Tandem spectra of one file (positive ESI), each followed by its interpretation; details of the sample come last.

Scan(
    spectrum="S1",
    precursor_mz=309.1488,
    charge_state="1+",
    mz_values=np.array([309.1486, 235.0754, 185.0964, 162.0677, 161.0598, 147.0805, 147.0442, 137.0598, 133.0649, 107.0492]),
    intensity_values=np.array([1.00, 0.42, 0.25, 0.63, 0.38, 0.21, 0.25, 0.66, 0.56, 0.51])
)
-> The ion is C20H21O3+. Estimated probability 0.98. RT = 265 s.
Peaks:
- 107.0492: C7H7O+
- 133.0649: C9H9O+ (loss of C11H12O2)
- 137.0598: C8H9O2+ (loss of C12H12O)
- 147.0442: C9H7O2+ (loss of C11H14O)
- 147.0805: C10H11O+ (loss of C10H10O2)
- 161.0598: C10H9O2+ (loss of C10H12O)
- 162.0677: C10H10O2+•
- 185.0964: C13H13O+ (loss of C7H8O2)
- 235.0754: C16H11O2+ (loss of C4H10O)
- 309.1486: C20H21O3+ (precursor)

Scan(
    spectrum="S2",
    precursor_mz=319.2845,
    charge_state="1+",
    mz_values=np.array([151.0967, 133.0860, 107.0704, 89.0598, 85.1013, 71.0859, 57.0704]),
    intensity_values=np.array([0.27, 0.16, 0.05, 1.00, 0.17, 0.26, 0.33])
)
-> C18H38O4, seen as [M+H]+. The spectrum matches Triethylene Glycol Monododecyl Ether, CCCCCCCCCCCCOCCOCCOCCO (MSI level 2). Chain, branch and double-bond positions are not determined. RT = 357 s.
Peaks:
- 57.0704: C4H9+
- 71.0859: C5H11+
- 85.1013: C6H13+
- 107.0704: C4H11O3+
- 151.0967: C6H15O4+ (loss of C12H24)

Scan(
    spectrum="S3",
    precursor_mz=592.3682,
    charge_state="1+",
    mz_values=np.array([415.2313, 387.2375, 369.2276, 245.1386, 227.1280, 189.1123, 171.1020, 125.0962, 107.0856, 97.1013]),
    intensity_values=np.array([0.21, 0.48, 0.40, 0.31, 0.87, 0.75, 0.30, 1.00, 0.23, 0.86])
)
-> Ion C29H54NO11+, likely [M+NH4]+ of C29H50O11; structure open. Estimated probability 0.98. RT = 280 s.
Peaks:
- 97.1013: C7H13+
- 107.0856: C8H11+
- 125.0962: C8H13O+
- 171.1020: C9H15O3+
- 189.1123: C9H17O4+
- 227.1280: C12H19O4+
- 245.1386: C12H21O5+
- 369.2276: C20H33O6+
- 387.2375: C20H35O7+

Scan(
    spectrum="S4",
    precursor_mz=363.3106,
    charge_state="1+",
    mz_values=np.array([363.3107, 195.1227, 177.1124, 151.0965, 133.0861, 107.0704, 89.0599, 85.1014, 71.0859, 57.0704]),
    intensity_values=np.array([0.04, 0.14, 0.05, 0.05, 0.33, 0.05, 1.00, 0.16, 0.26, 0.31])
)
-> [M+H]+ of 3,6,9,12-Tetraoxatetracosan-1-ol (C20H42O5); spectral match. CCCCCCCCCCCCOCCOCCOCCOCCO The spectrum does not place double bonds or branches. RT = 314 s.
Peaks:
- 57.0704: C4H9+
- 71.0859: C5H11+
- 85.1014: C6H13+
- 107.0704: C4H11O3+
- 151.0965: C6H15O4+
- 195.1227: C8H19O5+ (loss of C12H24)
- 363.3107: C20H43O5+ (precursor)

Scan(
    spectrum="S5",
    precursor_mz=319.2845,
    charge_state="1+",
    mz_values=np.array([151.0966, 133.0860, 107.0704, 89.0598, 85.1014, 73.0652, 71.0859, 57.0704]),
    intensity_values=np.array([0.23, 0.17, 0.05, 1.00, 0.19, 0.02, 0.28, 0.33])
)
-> C18H38O4, seen as [M+H]+. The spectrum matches Triethylene Glycol Monododecyl Ether, CCCCCCCCCCCCOCCOCCOCCO (MSI level 2). Chain, branch and double-bond positions are not determined. RT = 310 s.
Peaks:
- 57.0704: C4H9+
- 71.0859: C5H11+
- 73.0652: C4H9O+
- 85.1014: C6H13+
- 107.0704: C4H11O3+
- 151.0966: C6H15O4+ (loss of C12H24)

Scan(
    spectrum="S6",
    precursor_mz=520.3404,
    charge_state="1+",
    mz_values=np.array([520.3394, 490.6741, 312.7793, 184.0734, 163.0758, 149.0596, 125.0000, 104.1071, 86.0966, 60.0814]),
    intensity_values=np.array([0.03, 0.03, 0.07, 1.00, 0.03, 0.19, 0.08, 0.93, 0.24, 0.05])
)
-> LPC 18:2, C26H50NO7P, [M+H]+; lysophosphatidylcholine by its class-specific fragments. The chain is known only by its carbons and double bonds. RT = 304 s.
Peaks:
- 60.0814: C3H10N+
- 86.0966: C5H12N+
- 104.1071: C5H14NO+
- 125.0000: C2H6O4P+
- 149.0596: C9H9O2+
- 184.0734: C5H15NO4P+
- 520.3394: C26H51NO7P+ (precursor)

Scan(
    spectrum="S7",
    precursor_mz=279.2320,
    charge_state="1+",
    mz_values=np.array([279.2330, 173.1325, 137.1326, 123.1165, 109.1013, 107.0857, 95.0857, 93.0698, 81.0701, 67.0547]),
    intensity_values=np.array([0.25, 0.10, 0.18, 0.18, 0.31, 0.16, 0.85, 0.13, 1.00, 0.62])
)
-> The ion is C18H31O2+. Class: Fatty Acyls. Estimated probability 1.00. RT = 319 s.
Peaks:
- 67.0547: C5H7+
- 81.0701: C6H9+ (loss of C12H22O2)
- 93.0698: C7H9+ (loss of C11H22O2)
- 95.0857: C7H11+ (loss of C11H20O2)
- 107.0857: C8H11+ (loss of C10H20O2)
- 109.1013: C8H13+ (loss of C10H18O2)
- 123.1165: C9H15+ (loss of C9H16O2)
- 137.1326: C10H17+ (loss of C8H14O2)
- 279.2330: C18H31O2+ (precursor)

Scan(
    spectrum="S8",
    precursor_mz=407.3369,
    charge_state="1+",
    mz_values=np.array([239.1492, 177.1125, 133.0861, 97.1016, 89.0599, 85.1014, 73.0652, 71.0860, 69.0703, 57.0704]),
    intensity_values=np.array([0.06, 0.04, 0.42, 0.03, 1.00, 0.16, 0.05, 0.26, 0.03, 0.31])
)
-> Level 2: Laureth-5 | C22H46O6 | [M+H]+ | CCCCCCCCCCCCOCCOCCOCCOCCOCCO Chain, branch and double-bond positions are not determined. Compound class: Organooxygen compounds. RT = 315 s.
Peaks:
- 57.0704: C4H9+
- 69.0703: C5H9+
- 71.0860: C5H11+
- 73.0652: C4H9O+
- 85.1014: C6H13+
- 97.1016: C7H13+
- 239.1492: C10H23O6+ (loss of C12H24)

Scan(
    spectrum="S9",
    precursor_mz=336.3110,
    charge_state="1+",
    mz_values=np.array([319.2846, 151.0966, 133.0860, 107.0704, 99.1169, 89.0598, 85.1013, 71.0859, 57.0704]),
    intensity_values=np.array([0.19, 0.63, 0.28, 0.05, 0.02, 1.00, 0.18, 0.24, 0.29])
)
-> [M+NH4]+ of C18H38O4: Triethylene Glycol Monododecyl Ether, CCCCCCCCCCCCOCCOCCOCCO, or an isomer much like it. Class: Organooxygen compounds. Estimated probability 0.93. RT = 311 s.
Peaks:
- 57.0704: C4H9+
- 71.0859: C5H11+
- 85.1013: C6H13+
- 107.0704: C4H11O3+
- 151.0966: C6H15O4+ (loss of C12H27N)
- 319.2846: C18H39O4+ (loss of NH3)
Chance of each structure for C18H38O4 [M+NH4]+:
- Triethylene Glycol Monododecyl Ether, CCCCCCCCCCCCOCCOCCOCCO: 35%
- 2-[2-[2-(10-methylundecoxy)ethoxy]ethoxy]ethanol, CC(C)CCCCCCCCCOCCOCCOCCO: 6%
- 2-[2-[2-(3-methylundecoxy)ethoxy]ethoxy]ethanol, CCCCCCCCC(C)CCOCCOCCOCCO: 5%
- 2-[2-[2-(9-methylundecoxy)ethoxy]ethoxy]ethanol, CCC(C)CCCCCCCCOCCOCCOCCO: 4%
- 2-[2-[2-(5-methylundecoxy)ethoxy]ethoxy]ethanol, CCCCCCC(C)CCCCOCCOCCOCCO: 3%
- not listed: 47%

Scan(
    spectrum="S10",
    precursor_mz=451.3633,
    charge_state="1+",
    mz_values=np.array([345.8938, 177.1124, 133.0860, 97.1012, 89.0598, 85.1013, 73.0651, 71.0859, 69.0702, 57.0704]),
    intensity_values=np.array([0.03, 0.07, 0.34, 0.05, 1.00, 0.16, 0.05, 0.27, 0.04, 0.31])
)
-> Ion C24H51O7+, likely [M+H]+ of C24H50O7; structure open. Class: Organooxygen compounds. Estimated probability 0.99. RT = 354 s.
Peaks:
- 57.0704: C4H9+
- 71.0859: C5H11+
- 73.0651: C4H9O+
- 85.1013: C6H13+
- 97.1012: C7H13+
Chance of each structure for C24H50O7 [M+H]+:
- Hexaethylene glycol monododecyl ether, CCCCCCCCCCCCOCCOCCOCCOCCOCCOCCO: 30%
- not listed: 70%

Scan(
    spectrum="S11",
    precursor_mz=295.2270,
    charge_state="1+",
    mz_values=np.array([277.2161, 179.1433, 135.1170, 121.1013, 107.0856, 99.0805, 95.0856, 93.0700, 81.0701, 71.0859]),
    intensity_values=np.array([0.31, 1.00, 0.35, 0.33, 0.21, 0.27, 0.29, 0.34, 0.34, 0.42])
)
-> C18H30O3, seen as [M+H]+: FA 18:3;O. Only the carbons, unsaturation and extra oxygens of the chain are known. (fatty acid). RT = 328 s.
Peaks:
- 71.0859: C5H11+
- 81.0701: C6H9+
- 93.0700: C7H9+
- 95.0856: C7H11+
- 99.0805: C6H11O+ (loss of C12H20O2)
- 107.0856: C8H11+ (loss of C10H20O3)
- 121.1013: C9H13+ (loss of C9H18O3)
- 135.1170: C10H15+ (loss of C8H16O3)
- 179.1433: C12H19O+ (loss of C6H12O2)
- 277.2161: C18H29O2+ (loss of H2O)

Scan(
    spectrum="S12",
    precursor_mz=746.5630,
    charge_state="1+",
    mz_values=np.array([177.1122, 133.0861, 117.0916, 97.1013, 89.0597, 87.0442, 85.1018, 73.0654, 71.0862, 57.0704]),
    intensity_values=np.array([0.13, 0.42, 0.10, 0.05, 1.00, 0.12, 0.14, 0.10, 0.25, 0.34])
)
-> Ion C37H80NO13+, likely [M+NH4]+ of C37H76O13; structure open. Class: Organooxygen compounds. Estimated probability 0.97. RT = 363 s.
Peaks:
- 57.0704: C4H9+
- 71.0862: C5H11+
- 73.0654: C4H9O+
- 85.1018: C6H13+
- 87.0442: C4H7O2+
- 89.0597: C4H9O2+
- 97.1013: C7H13+
- 117.0916: C6H13O2+
- 133.0861: C6H13O3+
- 177.1122: C8H17O4+
Chance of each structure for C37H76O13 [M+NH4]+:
- CCCCCCCCCCCCCOCCOCCOCCOCCOCCOCCOCCOCCOCCOCCOCCOCCO: 30%
- CC(C)CCCCCCCCCCOCCOCCOCCOCCOCCOCCOCCOCCOCCOCCOCCOCCO: 6%
- not listed: 64%

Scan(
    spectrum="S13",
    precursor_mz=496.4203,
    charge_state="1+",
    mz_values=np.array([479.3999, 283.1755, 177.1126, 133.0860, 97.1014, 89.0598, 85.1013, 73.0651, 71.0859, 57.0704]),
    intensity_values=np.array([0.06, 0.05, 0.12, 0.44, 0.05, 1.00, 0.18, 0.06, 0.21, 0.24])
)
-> Ion C26H58NO7+, likely [M+NH4]+ of C26H54O7; structure open. Class: Organooxygen compounds. Estimated probability 0.99. RT = 357 s.
Peaks:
- 57.0704: C4H9+
- 71.0859: C5H11+
- 73.0651: C4H9O+
- 85.1013: C6H13+
- 97.1014: C7H13+
- 283.1755: C12H27O7+
Chance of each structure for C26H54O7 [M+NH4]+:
- 3,6,9,12,15,18-Hexaoxadotriacontan-1-ol, CCCCCCCCCCCCCCOCCOCCOCCOCCOCCOCCO: 57%
- not listed: 43%

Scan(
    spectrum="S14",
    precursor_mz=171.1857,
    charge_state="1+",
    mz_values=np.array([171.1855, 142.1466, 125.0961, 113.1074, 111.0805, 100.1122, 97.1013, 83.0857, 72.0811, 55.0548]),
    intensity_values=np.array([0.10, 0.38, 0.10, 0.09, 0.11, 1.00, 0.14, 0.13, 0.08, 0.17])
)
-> The ion is C10H23N2+. Estimated probability 1.00. RT = 260 s.
Peaks:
- 55.0548: C4H7+ (loss of C6H16N2)
- 72.0811: C4H10N+ (loss of C6H13N)
- 83.0857: C6H11+ (loss of C4H12N2)
- 97.1013: C7H13+ (loss of C3H10N2)
- 100.1122: C6H14N+ (loss of C4H9N)
- 113.1074: C6H13N2+ (loss of C4H10)
- 171.1855: C10H23N2+ (precursor)

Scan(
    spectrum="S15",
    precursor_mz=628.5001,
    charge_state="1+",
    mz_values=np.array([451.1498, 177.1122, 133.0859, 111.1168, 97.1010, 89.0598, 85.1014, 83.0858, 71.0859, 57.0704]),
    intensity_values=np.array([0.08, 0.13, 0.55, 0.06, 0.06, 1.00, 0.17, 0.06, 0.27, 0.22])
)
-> Ion C32H70NO10+, likely [M+NH4]+ of C32H66O10; structure open. Class: Organooxygen compounds. Estimated probability 0.95. RT = 360 s.
Peaks:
- 57.0704: C4H9+
- 71.0859: C5H11+
- 83.0858: C6H11+
- 85.1014: C6H13+
- 89.0598: C4H9O2+
- 97.1010: C7H13+
- 111.1168: C8H15+
- 133.0859: C6H13O3+
- 177.1122: C8H17O4+
Chance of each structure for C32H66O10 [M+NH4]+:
- CCCCCCCCCCCCCCOCCOCCOCCOCCOCCOCCOCCOCCOCCO: 50%
- not listed: 50%

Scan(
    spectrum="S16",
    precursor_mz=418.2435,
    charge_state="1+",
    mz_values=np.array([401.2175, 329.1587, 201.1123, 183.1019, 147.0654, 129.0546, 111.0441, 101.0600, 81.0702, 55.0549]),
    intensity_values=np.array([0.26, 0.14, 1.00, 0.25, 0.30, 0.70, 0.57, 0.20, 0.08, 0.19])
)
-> Formula C20H32O8, ion [M+NH4]+. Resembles (AA-BD)2 cylic (O=C1CCCCC(=O)OCCCCOC(=O)CCCCC(=O)OCCCCO1) but not peak for peak; possibly an isomer. RT = 277 s.
Peaks:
- 55.0549: C4H7+
- 101.0600: C5H9O2+
- 111.0441: C6H7O2+
- 129.0546: C6H9O3+
- 147.0654: C6H11O4+
- 183.1019: C10H15O3+
- 201.1123: C10H17O4+
- 401.2175: C20H33O8+ (loss of NH3)

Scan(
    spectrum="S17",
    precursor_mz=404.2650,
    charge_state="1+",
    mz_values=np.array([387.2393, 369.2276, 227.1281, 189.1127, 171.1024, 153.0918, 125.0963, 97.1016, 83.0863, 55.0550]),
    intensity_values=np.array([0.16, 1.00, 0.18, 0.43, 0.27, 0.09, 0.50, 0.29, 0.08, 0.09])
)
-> Ion C20H38NO7+, likely [M+NH4]+ of C20H34O7; structure open. Estimated probability 0.92. RT = 288 s.
Peaks:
- 55.0550: C4H7+
- 83.0863: C6H11+
- 97.1016: C7H13+
- 125.0963: C8H13O+
- 153.0918: C9H13O2+
- 171.1024: C9H15O3+
- 189.1127: C9H17O4+
- 227.1281: C12H19O4+ (loss of C8H19NO3)
- 369.2276: C20H33O6+ (loss of H2O + NH3)
- 387.2393: C20H35O7+ (loss of NH3)

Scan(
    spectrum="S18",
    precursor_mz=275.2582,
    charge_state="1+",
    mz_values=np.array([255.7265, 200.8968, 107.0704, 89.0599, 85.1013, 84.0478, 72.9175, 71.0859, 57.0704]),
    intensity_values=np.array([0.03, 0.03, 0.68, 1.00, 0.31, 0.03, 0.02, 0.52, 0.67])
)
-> Ion C16H35O3+, likely [M+H]+ of C16H34O3; structure open. Class: Organooxygen compounds. Estimated probability 0.99. RT = 359 s.
Peaks:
- 57.0704: C4H9+
- 71.0859: C5H11+
- 85.1013: C6H13+ (loss of C10H22O3)
- 107.0704: C4H11O3+ (loss of C12H24)
Chance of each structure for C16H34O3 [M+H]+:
- 2-(2-dodecoxyethoxy)ethanol, CCCCCCCCCCCCOCCOCCO: 54%
- not listed: 46%

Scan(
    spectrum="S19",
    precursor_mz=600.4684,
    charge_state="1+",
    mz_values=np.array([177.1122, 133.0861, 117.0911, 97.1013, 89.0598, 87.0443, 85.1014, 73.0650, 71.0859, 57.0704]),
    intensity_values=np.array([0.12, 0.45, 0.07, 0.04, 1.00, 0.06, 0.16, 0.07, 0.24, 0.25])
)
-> C30H62O10, seen as [M+NH4]+. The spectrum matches Polidocanol, CCCCCCCCCCCCOCCOCCOCCOCCOCCOCCOCCOCCOCCO (MSI level 2). The spectrum does not place double bonds or branches. RT = 322 s.
Peaks:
- 57.0704: C4H9+
- 71.0859: C5H11+
- 73.0650: C4H9O+
- 85.1014: C6H13+
- 87.0443: C4H7O2+
- 89.0598: C4H9O2+
- 97.1013: C7H13+
- 117.0911: C6H13O2+
- 133.0861: C6H13O3+
- 177.1122: C8H17O4+

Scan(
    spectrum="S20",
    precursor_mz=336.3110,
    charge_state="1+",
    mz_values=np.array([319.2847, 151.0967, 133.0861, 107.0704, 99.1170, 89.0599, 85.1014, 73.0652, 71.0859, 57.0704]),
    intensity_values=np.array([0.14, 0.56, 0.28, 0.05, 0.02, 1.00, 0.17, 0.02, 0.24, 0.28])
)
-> [M+NH4]+ of C18H38O4: Triethylene Glycol Monododecyl Ether, CCCCCCCCCCCCOCCOCCOCCO, or an isomer much like it. Class: Organooxygen compounds. Estimated probability 0.93. RT = 357 s.
Peaks:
- 57.0704: C4H9+
- 71.0859: C5H11+
- 85.1014: C6H13+
- 107.0704: C4H11O3+
- 151.0967: C6H15O4+ (loss of C12H27N)
- 319.2847: C18H39O4+ (loss of NH3)
Chance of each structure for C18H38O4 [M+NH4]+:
- Triethylene Glycol Monododecyl Ether, CCCCCCCCCCCCOCCOCCOCCO: 45%
- 2-[2-[2-(10-methylundecoxy)ethoxy]ethoxy]ethanol, CC(C)CCCCCCCCCOCCOCCOCCO: 6%
- 2-[2-[2-(3-methylundecoxy)ethoxy]ethoxy]ethanol, CCCCCCCCC(C)CCOCCOCCOCCO: 5%
- 2-[2-[2-(9-methylundecoxy)ethoxy]ethoxy]ethanol, CCC(C)CCCCCCCCOCCOCCOCCO: 4%
- 2-[2-[2-(5-methylundecoxy)ethoxy]ethoxy]ethanol, CCCCCCC(C)CCCCOCCOCCOCCO: 3%
- not listed: 37%

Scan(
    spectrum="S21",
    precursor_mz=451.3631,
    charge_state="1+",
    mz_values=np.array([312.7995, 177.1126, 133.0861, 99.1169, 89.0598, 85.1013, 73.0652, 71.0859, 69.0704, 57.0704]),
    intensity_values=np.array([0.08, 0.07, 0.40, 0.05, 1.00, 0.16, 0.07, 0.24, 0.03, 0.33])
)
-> Ion C24H51O7+, likely [M+H]+ of C24H50O7; structure open. Class: Organooxygen compounds. Estimated probability 0.99. RT = 317 s.
Peaks:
- 57.0704: C4H9+
- 71.0859: C5H11+
- 73.0652: C4H9O+
- 85.1013: C6H13+
- 99.1169: C7H15+
Chance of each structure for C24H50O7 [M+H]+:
- Hexaethylene glycol monododecyl ether, CCCCCCCCCCCCOCCOCCOCCOCCOCCOCCO: 30%
- not listed: 70%

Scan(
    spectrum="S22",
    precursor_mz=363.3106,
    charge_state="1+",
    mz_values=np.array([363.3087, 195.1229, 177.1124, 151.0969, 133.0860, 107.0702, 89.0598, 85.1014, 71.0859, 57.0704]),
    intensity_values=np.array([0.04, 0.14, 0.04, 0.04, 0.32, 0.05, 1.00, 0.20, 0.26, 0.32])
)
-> [M+H]+ of 3,6,9,12-Tetraoxatetracosan-1-ol (C20H42O5); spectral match. CCCCCCCCCCCCOCCOCCOCCOCCO Branching and double-bond position are not determined by this spectrum. RT = 356 s.
Peaks:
- 57.0704: C4H9+
- 71.0859: C5H11+
- 85.1014: C6H13+
- 107.0702: C4H11O3+
- 151.0969: C6H15O4+
- 195.1229: C8H19O5+ (loss of C12H24)
- 363.3087: C20H43O5+ (precursor)

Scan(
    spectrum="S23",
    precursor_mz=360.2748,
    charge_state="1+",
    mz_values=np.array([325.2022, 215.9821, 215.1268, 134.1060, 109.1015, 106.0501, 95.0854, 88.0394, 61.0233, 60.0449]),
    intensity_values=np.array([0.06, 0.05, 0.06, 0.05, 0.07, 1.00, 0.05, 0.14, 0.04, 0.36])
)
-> Ion C19H38NO5+, likely [M+H]+ of C19H37NO5; structure open. Class: Carboxylic acids and derivatives. Estimated probability 0.97. RT = 294 s.
Peaks:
- 60.0449: C2H6NO+
- 88.0394: C3H6NO2+
- 95.0854: C7H11+
- 106.0501: C3H8NO3+
- 109.1015: C8H13+
Chance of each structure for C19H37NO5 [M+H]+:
- O=C(CCCCCCCCCCCCCCCO)NC(CO)C(=O)O (in silico): 10%
- 3-hydroxyhexadecanoyl serine, CCCCCCCCCCCCCC(O)CC(=O)NC(CO)C(=O)O (in silico): 4%
- not listed: 86%

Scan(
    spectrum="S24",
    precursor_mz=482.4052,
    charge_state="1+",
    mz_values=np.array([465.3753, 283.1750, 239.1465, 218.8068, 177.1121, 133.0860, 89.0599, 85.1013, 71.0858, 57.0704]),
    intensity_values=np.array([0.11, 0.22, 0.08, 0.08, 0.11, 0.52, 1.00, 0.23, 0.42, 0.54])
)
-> Ion C25H56NO7+, likely [M+NH4]+ of C25H52O7; structure open. Class: Organooxygen compounds. Estimated probability 0.97. RT = 355 s.
Peaks:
- 57.0704: C4H9+
- 71.0858: C5H11+
- 85.1013: C6H13+
- 283.1750: C12H27O7+ (loss of C13H29N)
Chance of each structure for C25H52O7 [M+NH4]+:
- CCCCCCCCCCCCCOCCOCCOCCOCCOCCOCCO: 30%
- CC(C)CCCCCCCCCCOCCOCCOCCOCCOCCOCCO: 11%
- not listed: 59%

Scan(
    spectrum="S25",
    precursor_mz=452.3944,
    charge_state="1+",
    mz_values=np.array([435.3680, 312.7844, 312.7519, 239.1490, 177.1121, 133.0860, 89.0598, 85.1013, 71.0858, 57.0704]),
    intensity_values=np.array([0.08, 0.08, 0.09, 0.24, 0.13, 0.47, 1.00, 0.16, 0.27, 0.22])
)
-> Ion C24H54NO6+, likely [M+NH4]+ of C24H50O6; structure open. Class: Organooxygen compounds. Estimated probability 0.97. RT = 355 s.
Peaks:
- 57.0704: C4H9+
- 71.0858: C5H11+
- 85.1013: C6H13+
- 239.1490: C10H23O6+
- 435.3680: C24H51O6+ (loss of NH3)
Chance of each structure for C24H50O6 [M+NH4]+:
- CCCCCCCCCCCCCCOCCOCCOCCOCCOCCO: 54%
- not listed: 46%

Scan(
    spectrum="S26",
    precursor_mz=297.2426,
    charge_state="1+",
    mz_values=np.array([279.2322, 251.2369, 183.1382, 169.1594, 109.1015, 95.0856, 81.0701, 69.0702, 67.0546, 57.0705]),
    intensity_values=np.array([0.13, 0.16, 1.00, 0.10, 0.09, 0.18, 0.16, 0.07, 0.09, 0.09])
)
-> The ion is C18H33O3+. Estimated probability 1.00. RT = 343 s.
Peaks:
- 57.0705: C4H9+
- 67.0546: C5H7+
- 69.0702: C5H9+
- 81.0701: C6H9+
- 95.0856: C7H11+
- 109.1015: C8H13+ (loss of C10H20O3)
- 169.1594: C11H21O+ (loss of C7H12O2)
- 183.1382: C11H19O2+ (loss of C7H14O)
- 251.2369: C17H31O+ (loss of CH2O2)
- 279.2322: C18H31O2+ (loss of H2O)

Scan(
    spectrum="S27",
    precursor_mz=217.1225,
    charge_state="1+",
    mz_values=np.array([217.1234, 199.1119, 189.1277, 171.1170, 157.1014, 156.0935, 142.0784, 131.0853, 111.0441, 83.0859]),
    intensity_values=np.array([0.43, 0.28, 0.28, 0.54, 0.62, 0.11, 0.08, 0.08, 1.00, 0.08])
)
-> The ion is C14H17O2+. Estimated probability 1.00. RT = 260 s.
Peaks:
- 83.0859: C6H11+ (loss of C8H6O2)
- 111.0441: C6H7O2+ (loss of C8H10)
- 131.0853: C10H11+ (loss of C4H6O2)
- 156.0935: C12H12+•
- 157.1014: C12H13+ (loss of C2H4O2)
- 171.1170: C13H15+ (loss of CH2O2)
- 189.1277: C13H17O+ (loss of CO)
- 199.1119: C14H15O+ (loss of H2O)
- 217.1234: C14H17O2+ (precursor)

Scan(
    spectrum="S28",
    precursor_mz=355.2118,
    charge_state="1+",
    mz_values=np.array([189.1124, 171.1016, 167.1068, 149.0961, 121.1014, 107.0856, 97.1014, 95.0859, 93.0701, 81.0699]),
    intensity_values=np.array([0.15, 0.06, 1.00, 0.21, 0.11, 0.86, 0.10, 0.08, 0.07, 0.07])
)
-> The ion is C19H31O6+. Estimated probability 0.98. RT = 259 s.
Peaks:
- 81.0699: C6H9+
- 93.0701: C7H9+
- 95.0859: C7H11+
- 97.1014: C7H13+
- 107.0856: C8H11+
- 121.1014: C9H13+
- 149.0961: C10H13O+
- 167.1068: C10H15O2+ (loss of C9H16O4)
- 171.1016: C9H15O3+ (loss of C10H16O3)
- 189.1124: C9H17O4+ (loss of C10H14O2)

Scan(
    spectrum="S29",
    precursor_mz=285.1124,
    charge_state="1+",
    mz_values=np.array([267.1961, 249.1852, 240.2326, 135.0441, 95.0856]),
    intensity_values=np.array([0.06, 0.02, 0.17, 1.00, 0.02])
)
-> Ion C17H17O4+, likely [M+H]+ of C17H16O4; structure open. Estimated probability 0.74. RT = 270 s.
Peaks:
- 135.0441: C8H7O2+ (loss of C9H10O2)

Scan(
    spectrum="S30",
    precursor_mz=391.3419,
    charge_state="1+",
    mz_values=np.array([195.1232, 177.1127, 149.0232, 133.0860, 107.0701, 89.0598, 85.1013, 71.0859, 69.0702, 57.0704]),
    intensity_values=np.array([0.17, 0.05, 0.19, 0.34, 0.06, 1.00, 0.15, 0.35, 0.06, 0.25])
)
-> The ion is C22H47O5+. Class: Organooxygen compounds. Estimated probability 1.00. RT = 355 s.
Peaks:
- 57.0704: C4H9+
- 69.0702: C5H9+
- 71.0859: C5H11+
- 85.1013: C6H13+
- 107.0701: C4H11O3+
- 195.1232: C8H19O5+ (loss of C14H28)

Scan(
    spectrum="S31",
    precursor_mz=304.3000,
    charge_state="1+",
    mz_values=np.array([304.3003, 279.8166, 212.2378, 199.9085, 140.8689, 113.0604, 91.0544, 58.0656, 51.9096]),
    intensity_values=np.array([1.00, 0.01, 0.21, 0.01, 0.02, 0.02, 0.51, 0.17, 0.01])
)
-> The ion is C21H38N+. Class: Benzene and substituted derivatives. Estimated probability 1.00. RT = 325 s.
Peaks:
- 58.0656: C3H8N+
- 91.0544: C7H7+
- 212.2378: C14H30N+ (loss of C7H8)
- 304.3003: C21H38N+ (precursor)

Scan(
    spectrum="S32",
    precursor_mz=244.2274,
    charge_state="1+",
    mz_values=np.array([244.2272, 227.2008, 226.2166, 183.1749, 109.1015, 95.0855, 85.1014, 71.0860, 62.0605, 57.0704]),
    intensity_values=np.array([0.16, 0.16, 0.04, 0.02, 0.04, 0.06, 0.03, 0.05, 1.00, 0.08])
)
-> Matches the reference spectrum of N-lauroylethanolamine. Formula C14H29NO2, ion [M+H]+, structure CCCCCCCCCCCC(=O)NCCO. The spectrum does not place double bonds or branches. RT = 291 s.
Peaks:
- 57.0704: C4H9+ (loss of C10H21NO2)
- 62.0605: C2H8NO+ (loss of C12H22O)
- 71.0860: C5H11+ (loss of C9H19NO2)
- 95.0855: C7H11+ (loss of C7H19NO2)
- 109.1015: C8H13+ (loss of C6H17NO2)
- 183.1749: C12H23O+ (loss of C2H7NO)
- 226.2166: C14H28NO+ (loss of H2O)
- 227.2008: C14H27O2+ (loss of NH3)
- 244.2272: C14H30NO2+ (precursor)

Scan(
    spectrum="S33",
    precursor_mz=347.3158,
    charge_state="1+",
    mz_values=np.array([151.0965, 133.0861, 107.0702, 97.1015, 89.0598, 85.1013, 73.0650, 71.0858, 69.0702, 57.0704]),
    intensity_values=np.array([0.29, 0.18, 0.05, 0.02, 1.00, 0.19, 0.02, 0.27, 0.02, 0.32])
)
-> The ion is C20H43O4+. Class: Organooxygen compounds. Estimated probability 1.00. RT = 352 s.
Peaks:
- 57.0704: C4H9+
- 71.0858: C5H11+
- 85.1013: C6H13+
- 107.0702: C4H11O3+
- 151.0965: C6H15O4+ (loss of C14H28)

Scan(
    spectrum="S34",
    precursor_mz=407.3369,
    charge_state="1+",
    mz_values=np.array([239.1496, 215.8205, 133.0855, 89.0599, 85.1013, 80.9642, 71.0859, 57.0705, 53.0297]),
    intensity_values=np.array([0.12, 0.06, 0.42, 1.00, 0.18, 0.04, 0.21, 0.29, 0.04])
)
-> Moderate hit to Laureth-5, CCCCCCCCCCCCOCCOCCOCCOCCOCCO; C22H46O6 as [M+H]+. The formula is firmer than the structure. Chain isomers are possible. RT = 356 s.
Peaks:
- 57.0705: C4H9+
- 71.0859: C5H11+
- 85.1013: C6H13+
- 239.1496: C10H23O6+ (loss of C12H24)

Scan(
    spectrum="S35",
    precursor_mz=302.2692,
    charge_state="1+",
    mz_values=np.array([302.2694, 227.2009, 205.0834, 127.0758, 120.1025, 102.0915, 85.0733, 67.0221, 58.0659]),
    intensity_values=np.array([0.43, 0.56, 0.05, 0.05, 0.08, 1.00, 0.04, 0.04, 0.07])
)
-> The ion is C17H36NO3+. Estimated probability 0.94. RT = 277 s.
Peaks:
- 58.0659: C3H8N+
- 102.0915: C5H12NO+
- 120.1025: C5H14NO2+ (loss of C12H22O)
- 127.0758: C7H11O2+ (loss of C10H25NO)
- 227.2009: C14H27O2+ (loss of C3H9NO)
- 302.2694: C17H36NO3+ (precursor)
Chance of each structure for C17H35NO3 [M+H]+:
- 2-[2-hydroxyethyl(methyl)amino]ethyl dodecanoate, CCCCCCCCCCCC(=O)OCCN(C)CCO: 8%
- N-(2-hydroxyethyl)-N-(2-hydroxypropyl)dodecanamide, CCCCCCCCCCCC(=O)N(CCO)CC(C)O: 3%
- not listed: 89%

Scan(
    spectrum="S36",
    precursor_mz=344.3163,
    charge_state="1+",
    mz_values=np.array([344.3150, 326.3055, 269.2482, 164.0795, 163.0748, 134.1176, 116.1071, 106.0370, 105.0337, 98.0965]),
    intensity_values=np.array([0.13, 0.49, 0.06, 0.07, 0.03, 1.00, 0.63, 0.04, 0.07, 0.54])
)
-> Ion C20H42NO3+, likely [M+H]+ of C20H41NO3; structure open. Class: Fatty Acyls. Estimated probability 0.99. RT = 344 s.
Peaks:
- 98.0965: C6H12N+
- 116.1071: C6H14NO+
- 134.1176: C6H16NO2+
- 269.2482: C17H33O2+ (loss of C3H9NO)
- 326.3055: C20H40NO2+ (loss of H2O)
- 344.3150: C20H42NO3+ (precursor)
Chance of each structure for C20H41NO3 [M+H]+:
- N,N-bis(2-hydroxypropyl)tetradecanamide, CCCCCCCCCCCCCC(=O)N(CC(C)O)CC(C)O: 48%
- not listed: 52%

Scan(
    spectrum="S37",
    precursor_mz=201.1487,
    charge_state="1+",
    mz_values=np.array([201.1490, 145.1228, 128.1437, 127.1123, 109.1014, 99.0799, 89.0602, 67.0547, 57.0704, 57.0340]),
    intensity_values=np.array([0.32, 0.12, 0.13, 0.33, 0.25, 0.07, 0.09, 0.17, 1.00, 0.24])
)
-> The ion is C11H21O3+. Estimated probability 1.00. RT = 295 s.
Peaks:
- 57.0340: C3H5O+ (loss of C8H16O2)
- 57.0704: C4H9+ (loss of C7H12O3)
- 67.0547: C5H7+ (loss of C6H14O3)
- 99.0799: C6H11O+ (loss of C5H10O2)
- 109.1014: C8H13+ (loss of C3H8O3)
- 127.1123: C8H15O+ (loss of C3H6O2)
- 145.1228: C8H17O2+ (loss of C3H4O)
- 201.1490: C11H21O3+ (precursor)

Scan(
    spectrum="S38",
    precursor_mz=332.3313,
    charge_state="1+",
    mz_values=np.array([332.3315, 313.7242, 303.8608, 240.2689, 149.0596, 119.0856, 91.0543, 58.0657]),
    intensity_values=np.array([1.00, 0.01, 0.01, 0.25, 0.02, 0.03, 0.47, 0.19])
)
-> The ion is C23H42N+. Class: Benzene and substituted derivatives. Estimated probability 1.00. RT = 356 s.
Peaks:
- 58.0657: C3H8N+
- 91.0543: C7H7+
- 119.0856: C9H11+
- 240.2689: C16H34N+ (loss of C7H8)
- 332.3315: C23H42N+ (precursor)

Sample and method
Species: Homo sapiens
Mass spectrometer: Q Exactive
Material: skin swab
Data set: Pharm vs Control Skin study
Accession: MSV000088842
